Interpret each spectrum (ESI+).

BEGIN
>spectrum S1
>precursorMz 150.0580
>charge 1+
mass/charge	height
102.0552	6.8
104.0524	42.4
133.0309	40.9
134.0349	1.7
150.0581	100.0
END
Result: Ion formula C5H12NO2S+; adduct and structure open. Confidence 1.00. tR 23 s.
Peaks: 150.0581 C5H12NO2S+ precursor; 133.0309 C5H9O2S+ (loss of NH3); 104.0524 C4H10NS+ (loss of CH2O2); 102.0552 C4H8NO2+ (loss of CH4S)

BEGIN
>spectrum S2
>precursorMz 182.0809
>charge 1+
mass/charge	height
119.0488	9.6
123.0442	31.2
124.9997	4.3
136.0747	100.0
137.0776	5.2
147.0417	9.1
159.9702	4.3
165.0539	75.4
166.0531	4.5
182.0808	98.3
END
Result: Neutral formula C9H11NO3 ([M+H]+); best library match Tyrosine, SMILES NC(Cc1ccc(O)cc1)C(=O)O. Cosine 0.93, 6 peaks. tR 23 s.
Peaks: 182.0808 C9H12NO3+ precursor; 165.0539 C9H9O3+ (loss of NH3); 136.0747 C8H10NO+ (loss of CH2O2); 123.0442 C7H7O2+ (loss of C2H5NO); 119.0488 C8H7O+ (loss of CH5NO2)

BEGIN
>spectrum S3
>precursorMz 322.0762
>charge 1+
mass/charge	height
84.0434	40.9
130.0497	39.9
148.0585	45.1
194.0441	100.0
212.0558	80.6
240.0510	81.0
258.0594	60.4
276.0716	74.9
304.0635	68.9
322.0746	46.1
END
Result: Ion C11H16NO10+, likely [M+H]+ of C11H15NO10; structure open. Class: Carboxylic acids and derivatives. Confidence 0.95. tR 25 s.
Peaks: 322.0746 C11H16NO10+ precursor; 276.0716 C10H14NO8+ (loss of CH2O2); 258.0594 C10H12NO7+ (loss of CH2O2 + H2O); 240.0510 C10H10NO6+ (loss of CH6O4); 212.0558 C9H10NO5+; 194.0441 C9H8NO4+; 130.0497 C5H8NO3+; 84.0434 C4H6NO+
Chance of each structure for C11H15NO10 [M+H]+: O=C(O)CCC(NC(=O)CC(O)(CC(=O)O)C(=O)O)C(=O)O (18%); O=C(O)CCC(NC(=O)C(O)(CC(=O)O)CC(=O)O)C(=O)O (6%); not listed (76%)

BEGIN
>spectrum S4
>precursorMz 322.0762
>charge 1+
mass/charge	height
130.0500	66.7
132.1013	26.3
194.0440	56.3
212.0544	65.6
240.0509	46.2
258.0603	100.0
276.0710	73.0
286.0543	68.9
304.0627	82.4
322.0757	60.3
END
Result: Ion C11H16NO10+, likely [M+H]+ of C11H15NO10; structure open. Confidence 0.97. tR 26 s.
Peaks: 322.0757 C11H16NO10+ precursor; 286.0543 C11H12NO8+ (loss of 2 H2O); 276.0710 C10H14NO8+ (loss of CH2O2); 258.0603 C10H12NO7+ (loss of CH2O2 + H2O); 240.0509 C10H10NO6+ (loss of CH6O4); 212.0544 C9H10NO5+; 194.0440 C9H8NO4+; 130.0500 C5H8NO3+
Chance of each structure for C11H15NO10 [M+H]+: O=C(O)CCC(NC(=O)CC(O)(CC(=O)O)C(=O)O)C(=O)O (19%); O=C(O)CCC(NC(=O)C(O)(CC(=O)O)CC(=O)O)C(=O)O (6%); not listed (75%)

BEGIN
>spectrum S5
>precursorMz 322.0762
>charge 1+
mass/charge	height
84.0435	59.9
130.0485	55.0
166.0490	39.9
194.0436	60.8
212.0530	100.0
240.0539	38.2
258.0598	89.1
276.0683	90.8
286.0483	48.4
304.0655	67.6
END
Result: Ion C11H16NO10+, likely [M+H]+ of C11H15NO10; structure open. Confidence 0.95. tR 28 s.
Peaks: 304.0655 C11H14NO9+ (loss of H2O); 258.0598 C10H12NO7+ (loss of CH2O2 + H2O); 194.0436 C9H8NO4+; 166.0490 C8H8NO3+; 84.0435 C4H6NO+
Chance of each structure for C11H15NO10 [M+H]+: O=C(O)CCC(NC(=O)CC(O)(CC(=O)O)C(=O)O)C(=O)O (37%); O=C(O)CCC(NC(=O)C(O)(CC(=O)O)CC(=O)O)C(=O)O (11%); NC(CCC(=O)O)C(=O)OC(CC(=O)O)(CC(=O)O)C(=O)O (6%); not listed (46%)

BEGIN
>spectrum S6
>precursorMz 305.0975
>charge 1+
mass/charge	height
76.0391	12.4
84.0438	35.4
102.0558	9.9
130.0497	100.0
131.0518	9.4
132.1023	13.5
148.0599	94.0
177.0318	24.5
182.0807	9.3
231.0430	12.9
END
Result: Ion C11H17N2O8+, likely [M+H]+ of C11H16N2O8; structure open. Class: Carboxylic acids and derivatives. Confidence 0.96. tR 29 s.
Peaks: 182.0807 C9H12NO3+; 148.0599 C5H10NO4+; 132.1023 C6H14NO2+; 130.0497 C5H8NO3+; 84.0438 C4H6NO+; 76.0391 C2H6NO2+
Chance of each structure for C11H16N2O8 [M+H]+: CC(=O)NC(CC(=O)NC(CCC(=O)O)C(=O)O)C(=O)O (39%); spaglumic acid, CC(=O)NC(CC(=O)O)C(=O)NC(CCC(=O)O)C(=O)O (18%); not listed (43%)

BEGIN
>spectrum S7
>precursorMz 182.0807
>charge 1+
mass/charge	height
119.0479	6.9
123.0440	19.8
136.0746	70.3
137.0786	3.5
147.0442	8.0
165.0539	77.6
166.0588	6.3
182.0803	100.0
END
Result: Level 2: Tyrosine | C9H11NO3 | [M+H]+ | c1cc(O)ccc1CC(N)C(=O)O. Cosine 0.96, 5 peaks. tR 32 s.
Peaks: 182.0803 C9H12NO3+ precursor; 165.0539 C9H9O3+ (loss of NH3); 147.0442 C9H7O2+ (loss of H2O + NH3); 136.0746 C8H10NO+ (loss of CH2O2); 123.0440 C7H7O2+ (loss of C2H5NO); 119.0479 C8H7O+ (loss of CH5NO2)

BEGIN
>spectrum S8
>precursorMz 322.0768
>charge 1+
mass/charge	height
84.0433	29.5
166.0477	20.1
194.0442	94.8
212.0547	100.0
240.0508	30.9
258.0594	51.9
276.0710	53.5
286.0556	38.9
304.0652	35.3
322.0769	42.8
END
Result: Ion C11H16NO10+, likely [M+H]+ of C11H15NO10; structure open. Confidence 0.96. tR 32 s.
Peaks: 322.0769 C11H16NO10+ precursor; 304.0652 C11H14NO9+ (loss of H2O); 286.0556 C11H12NO8+ (loss of 2 H2O); 276.0710 C10H14NO8+ (loss of CH2O2); 258.0594 C10H12NO7+ (loss of CH2O2 + H2O); 240.0508 C10H10NO6+ (loss of CH6O4); 212.0547 C9H10NO5+; 194.0442 C9H8NO4+; 84.0433 C4H6NO+
Chance of each structure for C11H15NO10 [M+H]+: O=C(O)CCC(NC(=O)CC(O)(CC(=O)O)C(=O)O)C(=O)O (37%); O=C(O)CCC(NC(=O)C(O)(CC(=O)O)CC(=O)O)C(=O)O (11%); NC(CCC(=O)O)C(=O)OC(CC(=O)O)(CC(=O)O)C(=O)O (6%); not listed (46%)

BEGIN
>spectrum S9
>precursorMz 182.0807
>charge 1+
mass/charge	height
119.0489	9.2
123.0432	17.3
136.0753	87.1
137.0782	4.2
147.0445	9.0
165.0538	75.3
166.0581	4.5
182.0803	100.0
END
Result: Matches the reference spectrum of Tyrosine. Formula C9H11NO3, ion [M+H]+, structure c1cc(O)ccc1CC(N)C(=O)O. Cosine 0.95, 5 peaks. tR 33 s.
Peaks: 182.0803 C9H12NO3+ precursor; 165.0538 C9H9O3+ (loss of NH3); 147.0445 C9H7O2+ (loss of H2O + NH3); 136.0753 C8H10NO+ (loss of CH2O2); 123.0432 C7H7O2+ (loss of C2H5NO); 119.0489 C8H7O+ (loss of CH5NO2)

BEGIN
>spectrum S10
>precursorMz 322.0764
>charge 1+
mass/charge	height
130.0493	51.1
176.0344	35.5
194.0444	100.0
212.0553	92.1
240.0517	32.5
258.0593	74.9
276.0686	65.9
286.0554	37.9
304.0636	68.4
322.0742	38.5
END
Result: Ion C11H16NO10+, likely [M+H]+ of C11H15NO10; structure open. Confidence 0.96. tR 33 s.
Peaks: 322.0742 C11H16NO10+ precursor; 286.0554 C11H12NO8+ (loss of 2 H2O); 258.0593 C10H12NO7+ (loss of CH2O2 + H2O); 212.0553 C9H10NO5+; 194.0444 C9H8NO4+; 176.0344 C9H6NO3+; 130.0493 C5H8NO3+
Chance of each structure for C11H15NO10 [M+H]+: O=C(O)CCC(NC(=O)CC(O)(CC(=O)O)C(=O)O)C(=O)O (37%); O=C(O)CCC(NC(=O)C(O)(CC(=O)O)CC(=O)O)C(=O)O (11%); NC(CCC(=O)O)C(=O)OC(CC(=O)O)(CC(=O)O)C(=O)O (6%); not listed (46%)

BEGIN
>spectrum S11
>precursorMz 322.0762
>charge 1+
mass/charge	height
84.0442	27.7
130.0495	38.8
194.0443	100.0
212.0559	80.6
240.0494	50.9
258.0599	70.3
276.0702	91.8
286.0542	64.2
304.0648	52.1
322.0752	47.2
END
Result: Ion formula C11H16NO10+; adduct and structure open. Class: Carboxylic acids and derivatives. Confidence 1.00. tR 34 s.
Peaks: 322.0752 C11H16NO10+ precursor; 304.0648 C11H14NO9+ (loss of H2O); 286.0542 C11H12NO8+ (loss of 2 H2O); 276.0702 C10H14NO8+ (loss of CH2O2); 258.0599 C10H12NO7+ (loss of CH2O2 + H2O); 240.0494 C10H10NO6+ (loss of CH6O4); 212.0559 C9H10NO5+; 194.0443 C9H8NO4+; 130.0495 C5H8NO3+; 84.0442 C4H6NO+

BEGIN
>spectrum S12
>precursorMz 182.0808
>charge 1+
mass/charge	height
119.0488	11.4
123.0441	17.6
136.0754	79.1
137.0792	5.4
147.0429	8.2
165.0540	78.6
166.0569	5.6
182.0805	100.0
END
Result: Neutral formula C9H11NO3 ([M+H]+); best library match Tyrosine, SMILES NC(Cc1ccc(O)cc1)C(=O)O. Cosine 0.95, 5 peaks. tR 35 s.
Peaks: 182.0805 C9H12NO3+ precursor; 165.0540 C9H9O3+ (loss of NH3); 147.0429 C9H7O2+ (loss of H2O + NH3); 136.0754 C8H10NO+ (loss of CH2O2); 123.0441 C7H7O2+ (loss of C2H5NO); 119.0488 C8H7O+ (loss of CH5NO2)

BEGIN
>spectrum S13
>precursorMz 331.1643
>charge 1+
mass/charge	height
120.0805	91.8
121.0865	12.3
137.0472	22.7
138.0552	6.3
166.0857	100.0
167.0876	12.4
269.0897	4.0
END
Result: Ion formula C18H23N2O4+; adduct and structure open. Class: Carboxylic acids and derivatives. Confidence 1.00. tR 71 s.
Peaks: 166.0857 C9H12NO2+; 138.0552 C7H8NO2+; 137.0472 C7H7NO2+•; 120.0805 C8H10N+

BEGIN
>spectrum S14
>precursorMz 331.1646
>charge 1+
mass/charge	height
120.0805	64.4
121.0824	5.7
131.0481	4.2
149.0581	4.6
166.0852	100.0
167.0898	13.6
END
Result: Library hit: Phenylalanine; C9H11NO2; [2M+H]+; c1ccccc1CC(N)C(=O)O. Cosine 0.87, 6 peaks. tR 73 s.
Peaks: 166.0852 C9H12NO2+; 131.0481 C9H7O+; 120.0805 C8H10N+ phenylalanine immonium

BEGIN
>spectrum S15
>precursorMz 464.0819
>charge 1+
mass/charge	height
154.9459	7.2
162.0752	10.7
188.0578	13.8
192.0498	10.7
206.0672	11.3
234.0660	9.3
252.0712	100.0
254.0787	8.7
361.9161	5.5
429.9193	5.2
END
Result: Formula C14H18N5O11P, ion [M+H]+. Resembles 2-[[9-[(2S,3S,4R,5R)-3,4-dihydroxy-5-(phosphonooxymethyl)oxolan-2-yl]purin-6-yl]amino]butanedioic acid (O=C(O)CC(Nc1ncnc2c1ncn2C1OC(COP(=O)(O)O)C(O)C1O)C(=O)O) but not peak for peak; possibly an isomer. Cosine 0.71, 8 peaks. tR 75 s.
Peaks: 206.0672 C8H8N5O2+; 192.0498 C6H10NO6+; 162.0752 C6H12NO4+

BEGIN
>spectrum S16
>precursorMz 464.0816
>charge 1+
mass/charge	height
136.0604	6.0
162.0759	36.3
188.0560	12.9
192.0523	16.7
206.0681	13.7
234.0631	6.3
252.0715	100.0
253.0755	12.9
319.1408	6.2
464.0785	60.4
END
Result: Tentative: 2-[[9-[(2S,3S,4R,5R)-3,4-dihydroxy-5-(phosphonooxymethyl)oxolan-2-yl]purin-6-yl]amino]butanedioic acid (C14H18N5O11P, [M+H]+), O=C(O)CC(Nc1ncnc2c1ncn2C1OC(COP(=O)(O)O)C(O)C1O)C(=O)O, or a close isomer. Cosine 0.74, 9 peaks. tR 81 s.
Peaks: 464.0785 C14H19N5O11P+ precursor; 234.0631 C7H13N3O4P+; 206.0681 C6H13N3O3P+; 162.0759 C6H12NO4+; 136.0604 C4H10NO4+

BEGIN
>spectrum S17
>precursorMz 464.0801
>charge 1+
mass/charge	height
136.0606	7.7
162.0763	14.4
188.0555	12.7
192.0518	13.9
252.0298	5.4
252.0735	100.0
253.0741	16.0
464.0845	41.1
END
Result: [M+H]+ of C14H18N5O11P. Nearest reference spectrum 2-[[9-[(2S,3S,4R,5R)-3,4-dihydroxy-5-(phosphonooxymethyl)oxolan-2-yl]purin-6-yl]amino]butanedioic acid, O=C(O)CC(Nc1ncnc2c1ncn2C1OC(COP(=O)(O)O)C(O)C1O)C(=O)O; the fit is partial, so an isomer is as likely. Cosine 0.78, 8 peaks. tR 82 s.

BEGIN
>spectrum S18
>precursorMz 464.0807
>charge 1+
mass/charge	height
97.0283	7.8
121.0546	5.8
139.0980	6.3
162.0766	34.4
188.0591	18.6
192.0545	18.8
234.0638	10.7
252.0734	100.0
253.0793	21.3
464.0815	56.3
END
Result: Tentative: 2-[[9-[(2S,3S,4R,5R)-3,4-dihydroxy-5-(phosphonooxymethyl)oxolan-2-yl]purin-6-yl]amino]butanedioic acid (C14H18N5O11P, [M+H]+), O=C(O)CC(Nc1ncnc2c1ncn2C1OC(COP(=O)(O)O)C(O)C1O)C(=O)O, or a close isomer. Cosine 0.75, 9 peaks. tR 83 s.
Peaks: 464.0815 C14H19N5O11P+ precursor; 234.0638 C7H13N3O4P+; 97.0283 C5H5O2+

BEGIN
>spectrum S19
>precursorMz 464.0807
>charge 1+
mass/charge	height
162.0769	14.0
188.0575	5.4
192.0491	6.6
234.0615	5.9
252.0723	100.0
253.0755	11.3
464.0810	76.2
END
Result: 2-[[9-[(2S,3S,4R,5R)-3,4-dihydroxy-5-(phosphonooxymethyl)oxolan-2-yl]purin-6-yl]amino]butanedioic acid, C14H18N5O11P, [M+H]+, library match (level 2). SMILES O=C(O)CC(Nc1ncnc2c1ncn2C1OC(COP(=O)(O)O)C(O)C1O)C(=O)O. tR 89 s.
Peaks: 464.0810 C14H19N5O11P+ precursor; 192.0491 C6H10NO6+; 162.0769 C7H8N5+

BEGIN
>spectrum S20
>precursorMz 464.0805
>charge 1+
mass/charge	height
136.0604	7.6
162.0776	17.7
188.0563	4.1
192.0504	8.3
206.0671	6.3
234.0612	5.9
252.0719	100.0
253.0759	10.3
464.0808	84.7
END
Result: Neutral formula C14H18N5O11P ([M+H]+); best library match 2-[[9-[(2S,3S,4R,5R)-3,4-dihydroxy-5-(phosphonooxymethyl)oxolan-2-yl]purin-6-yl]amino]butanedioic acid, SMILES O=C(O)CC(Nc1ncnc2c1ncn2C1OC(COP(=O)(O)O)C(O)C1O)C(=O)O. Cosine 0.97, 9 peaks. tR 90 s.
Peaks: 464.0808 C14H19N5O11P+ precursor; 206.0671 C8H8N5O2+; 188.0563 C8H6N5O+; 162.0776 C7H8N5+; 136.0604 C4H10NO4+

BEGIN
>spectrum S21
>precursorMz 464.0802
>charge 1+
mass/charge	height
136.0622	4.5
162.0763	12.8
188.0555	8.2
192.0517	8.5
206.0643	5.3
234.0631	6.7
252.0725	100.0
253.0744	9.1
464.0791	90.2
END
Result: 2-[[9-[(2S,3S,4R,5R)-3,4-dihydroxy-5-(phosphonooxymethyl)oxolan-2-yl]purin-6-yl]amino]butanedioic acid, C14H18N5O11P, [M+H]+, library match (level 2). SMILES C(=O)(O)C(CC(=O)O)Nc1ncnc2c1ncn2C1OC(COP(=O)(O)O)C(O)C1O. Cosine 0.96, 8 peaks. tR 92 s.
Peaks: 464.0791 C14H19N5O11P+ precursor; 234.0631 C7H13N3O4P+; 192.0517 C7H6N5O2+

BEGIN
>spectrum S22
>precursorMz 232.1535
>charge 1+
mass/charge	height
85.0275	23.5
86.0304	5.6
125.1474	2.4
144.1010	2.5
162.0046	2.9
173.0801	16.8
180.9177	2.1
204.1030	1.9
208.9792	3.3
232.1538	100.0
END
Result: Level 3: CAR 4:0 | C11H21NO4 | [M+H]+. tR 92 s.
Peaks: 232.1538 C11H22NO4+ precursor; 173.0801 C8H13O4+ (loss of C3H9N); 144.1010 C7H14NO2+ (loss of C4H8O2); 85.0275 C4H5O2+

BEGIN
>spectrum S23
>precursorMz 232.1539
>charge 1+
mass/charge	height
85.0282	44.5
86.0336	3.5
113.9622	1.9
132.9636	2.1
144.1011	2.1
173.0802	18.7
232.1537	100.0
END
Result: Level 3: CAR 4:0 | C11H21NO4 | [M+H]+. tR 93 s.
Peaks: 232.1537 C11H22NO4+ precursor; 173.0802 C8H13O4+ (loss of C3H9N); 144.1011 C7H14NO2+ (loss of C4H8O2); 85.0282 C4H5O2+

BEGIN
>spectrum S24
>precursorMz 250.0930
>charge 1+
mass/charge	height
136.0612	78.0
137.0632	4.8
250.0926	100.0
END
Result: Ion formula C10H12N5O3+; adduct and structure open. Confidence 1.00. tR 98 s.
Peaks: 250.0926 C10H12N5O3+ precursor; 136.0612 C5H6N5+
Chance of each structure: Adenosine, Nc1ncnc2c1ncn2C1OC(CO)C(O)C1O as [M+H-H2O]+ (30%); Nc1ncnc2c1ncn2C1OC(CO)=CC1O as [M+H]+ (7%); 5-(6-aminopurin-9-yl)-3-hydroxyoxolane-2-carbaldehyde, Nc1ncnc2c1ncn2C1CC(O)C(C=O)O1 as [M+H]+ (5%); not listed (58%)

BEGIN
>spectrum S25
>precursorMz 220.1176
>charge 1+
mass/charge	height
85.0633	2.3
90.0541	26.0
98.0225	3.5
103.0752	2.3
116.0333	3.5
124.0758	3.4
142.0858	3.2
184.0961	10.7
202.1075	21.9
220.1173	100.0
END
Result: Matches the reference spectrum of pantothenic acid. Formula C9H17NO5, ion [M+H]+, structure CC(C)(CO)C(O)C(=O)NCCC(=O)O. tR 98 s.
Peaks: 220.1173 C9H18NO5+ precursor; 202.1075 C9H16NO4+ (loss of H2O); 184.0961 C9H14NO3+ (loss of 2 H2O); 142.0858 C7H12NO2+ (loss of C2H6O3); 124.0758 C7H10NO+ (loss of C2H8O4); 116.0333 C4H6NO3+ from *C(=O)NCCC(=O)O; 103.0752 C5H11O2+ from *C(O)C(C)(C)CO; 98.0225 C4H4NO2+; 90.0541 C3H8NO2+

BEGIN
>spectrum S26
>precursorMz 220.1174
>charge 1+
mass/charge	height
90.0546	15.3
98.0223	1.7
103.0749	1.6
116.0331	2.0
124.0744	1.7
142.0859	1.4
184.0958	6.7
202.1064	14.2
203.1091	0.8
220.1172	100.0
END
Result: Neutral formula C9H17NO5 ([M+H]+); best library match pantothenic acid, SMILES CC(C)(CO)C(O)C(=O)NCCC(=O)O. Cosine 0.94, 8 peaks. tR 100 s.
Peaks: 220.1172 C9H18NO5+ precursor; 202.1064 C9H16NO4+ (loss of H2O); 184.0958 C9H14NO3+ (loss of 2 H2O); 124.0744 C7H10NO+ (loss of C2H8O4); 116.0331 C4H6NO3+ from *C(=O)NCCC(=O)O; 103.0749 C5H11O2+ from *C(O)C(C)(C)CO; 90.0546 C3H8NO2+

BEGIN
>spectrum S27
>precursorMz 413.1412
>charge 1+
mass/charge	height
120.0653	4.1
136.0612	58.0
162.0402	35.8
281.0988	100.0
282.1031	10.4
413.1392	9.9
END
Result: C15H20N6O8, [M+H]+: N6-Threonylcarbamoyladenosine or an isomer (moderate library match). CC(O)C(NC(=O)Nc1ncnc2c1ncn2C1OC(CO)C(O)C1O)C(=O)O. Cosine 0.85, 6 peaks. tR 110 s.
Peaks: 413.1392 C15H21N6O8+ precursor; 281.0988 C10H13N6O4+; 136.0612 C5H6N5+; 120.0653 C4H10NO3+

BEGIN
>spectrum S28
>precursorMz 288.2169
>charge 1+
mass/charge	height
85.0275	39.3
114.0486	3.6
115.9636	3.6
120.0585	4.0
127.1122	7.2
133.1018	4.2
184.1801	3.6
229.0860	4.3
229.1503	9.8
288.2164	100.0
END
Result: Ion formula C15H30NO4+; adduct and structure open. Class: Fatty Acyls. Confidence 0.99. tR 152 s.
Peaks: 288.2164 C15H30NO4+ precursor; 133.1018 C10H13+; 127.1122 C8H15O+; 85.0275 C4H5O2+

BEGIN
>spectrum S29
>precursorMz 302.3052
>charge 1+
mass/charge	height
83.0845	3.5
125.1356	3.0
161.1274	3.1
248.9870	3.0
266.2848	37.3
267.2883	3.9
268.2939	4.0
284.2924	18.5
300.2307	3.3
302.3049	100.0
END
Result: Ion formula C18H40NO2+; adduct and structure open. Confidence 0.98. tR 174 s.
Peaks: 302.3049 C18H40NO2+ precursor; 266.2848 C18H36N+ (loss of 2 H2O); 83.0845 C6H11+

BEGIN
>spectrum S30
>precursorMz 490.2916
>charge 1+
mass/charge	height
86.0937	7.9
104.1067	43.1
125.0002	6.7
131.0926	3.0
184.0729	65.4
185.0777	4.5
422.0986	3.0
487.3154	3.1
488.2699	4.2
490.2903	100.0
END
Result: lysophosphatidylcholine; LPC 16:3; C24H44NO7P; [M+H]+. The chain is known only by its carbons and double bonds. tR 199 s.
Peaks: 490.2903 C24H45NO7P+ precursor; 184.0729 C5H15NO4P+; 125.0002 C2H6O4P+; 104.1067 C5H14NO+

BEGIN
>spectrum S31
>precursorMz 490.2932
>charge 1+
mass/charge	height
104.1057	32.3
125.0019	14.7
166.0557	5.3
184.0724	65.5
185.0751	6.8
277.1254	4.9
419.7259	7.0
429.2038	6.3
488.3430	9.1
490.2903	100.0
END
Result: Lipid: LPC 16:3 (C24H44NO7P, [M+H]+). tR 200 s.
Peaks: 490.2903 C24H45NO7P+ precursor; 184.0724 C5H15NO4P+

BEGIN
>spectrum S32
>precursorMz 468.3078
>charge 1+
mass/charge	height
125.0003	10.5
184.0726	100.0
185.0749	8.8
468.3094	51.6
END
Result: Ion formula C22H47NO7P+; adduct and structure open. Confidence 1.00. tR 208 s.
Peaks: 468.3094 C22H47NO7P+ precursor; 184.0726 C5H15NO4P+; 125.0003 C2H6O4P+

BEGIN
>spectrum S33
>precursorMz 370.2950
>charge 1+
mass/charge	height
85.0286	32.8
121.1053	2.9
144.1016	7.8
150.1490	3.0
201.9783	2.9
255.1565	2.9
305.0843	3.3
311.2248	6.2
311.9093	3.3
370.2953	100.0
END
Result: Ion formula C21H40NO4+; adduct and structure open. Confidence 0.98. tR 208 s.
Peaks: 370.2953 C21H40NO4+ precursor; 144.1016 C7H14NO2+; 85.0286 C4H5O2+

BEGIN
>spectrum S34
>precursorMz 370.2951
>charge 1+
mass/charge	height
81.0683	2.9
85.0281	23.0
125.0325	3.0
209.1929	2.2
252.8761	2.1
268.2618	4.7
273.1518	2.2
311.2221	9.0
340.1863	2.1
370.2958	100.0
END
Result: acylcarnitine; CAR 14:1; C21H39NO4; [M+H]+. tR 209 s.
Peaks: 370.2958 C21H40NO4+ precursor; 311.2221 C18H31O4+ (loss of C3H9N); 268.2618 C17H34NO+; 85.0281 C4H5O2+

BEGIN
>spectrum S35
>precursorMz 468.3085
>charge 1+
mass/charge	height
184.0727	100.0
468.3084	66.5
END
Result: Ion formula C22H47NO7P+; adduct and structure open. Confidence 1.00. tR 210 s.
Peaks: 468.3084 C22H47NO7P+ precursor; 184.0727 C5H15NO4P+

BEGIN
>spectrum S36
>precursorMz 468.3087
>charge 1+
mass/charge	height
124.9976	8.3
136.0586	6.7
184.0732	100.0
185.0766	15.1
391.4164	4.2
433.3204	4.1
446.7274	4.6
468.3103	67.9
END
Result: lysophosphatidylcholine; LPC 14:0; C22H46NO7P; [M+H]+. tR 211 s.
Peaks: 468.3103 C22H47NO7P+ precursor; 184.0732 C5H15NO4P+

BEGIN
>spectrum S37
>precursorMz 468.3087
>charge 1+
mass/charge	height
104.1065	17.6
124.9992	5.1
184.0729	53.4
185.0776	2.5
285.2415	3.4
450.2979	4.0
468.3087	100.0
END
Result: [M+H]+ of LPC 14:0, C22H46NO7P (rule-based lipid annotation). tR 215 s.
Peaks: 468.3087 C22H47NO7P+ precursor; 450.2979 C22H45NO6P+ (loss of H2O); 285.2415 C17H33O3+; 184.0729 C5H15NO4P+; 124.9992 C2H6O4P+; 104.1065 C5H14NO+

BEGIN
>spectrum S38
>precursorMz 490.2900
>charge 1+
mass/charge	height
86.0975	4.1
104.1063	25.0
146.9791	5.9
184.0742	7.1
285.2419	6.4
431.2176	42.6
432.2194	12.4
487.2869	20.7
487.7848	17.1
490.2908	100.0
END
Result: Lipid LPC 14:0 (C22H46NO7P, [M+Na]+); chains and positions are not fixed. Confidence 0.98. tR 216 s.
Peaks: 490.2908 C22H46NNaO7P+ precursor; 431.2176 C19H37NaO7P+ (loss of C3H9N); 285.2419 C17H33O3+; 104.1063 C5H14NO+

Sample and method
Species: Mus musculus
MS platform: Bruker impact HD (Q-TOF)
Preparation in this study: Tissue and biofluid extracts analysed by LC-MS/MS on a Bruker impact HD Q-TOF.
Sample: time: embryonic day 17.5
Dataset: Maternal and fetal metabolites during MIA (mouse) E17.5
